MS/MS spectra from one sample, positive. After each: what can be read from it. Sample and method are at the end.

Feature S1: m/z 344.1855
{"peak_list": [[288.123,100,"C16H18NO4+ (loss of C4H8)"],[344.186,82,"C20H26NO4+ precursor"],[191.070,62,"C11H11O3+"],[70.065,30,"C4H8N+"],[98.060,28,"C5H8NO+"],[231.065,11,"C13H11O4+"],[246.772,6],[242.978,6],[226.063,6],[70.062,5],[64.061,5],[53.986,4],[65.905,4]]}
-> Composition C20H26NO4+; not identified further. Likely class: Coumarins and derivatives. Estimated probability 0.99. Observed at 592 s.

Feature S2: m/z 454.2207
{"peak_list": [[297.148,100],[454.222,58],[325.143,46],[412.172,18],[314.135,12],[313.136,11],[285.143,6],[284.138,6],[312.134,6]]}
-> Not annotated. Observed at 593 s.

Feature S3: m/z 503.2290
{"peak_list": [[324.170,100,"C19H22N3O2+"],[256.108,72,"C14H14N3O2+"],[240.113,32,"C14H14N3O+"],[144.081,10,"C10H10N+"],[296.175,7,"C18H22N3O+"],[268.107,7,"C15H14N3O2+"],[286.120,5]]}
-> Level 3: C28H30N4O5 | [M+H]+ | CC(C)CC(C(=O)NC(C(=O)O)c1ccccc1)N1C(=O)N2CCc3c([nH]c4ccccc34)C2(C)C1=O or isomer. Observed at 609 s.

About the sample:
MS platform: Q Exactive
Preparation in this study: Natural product library mixture, with and without UV exposure, analysed by LC-MS on a Q Exactive.
Sample metadata: treatment: UV light exposure; material: natural products mixture
Title: NIH Natural products mixture exposed to UV light
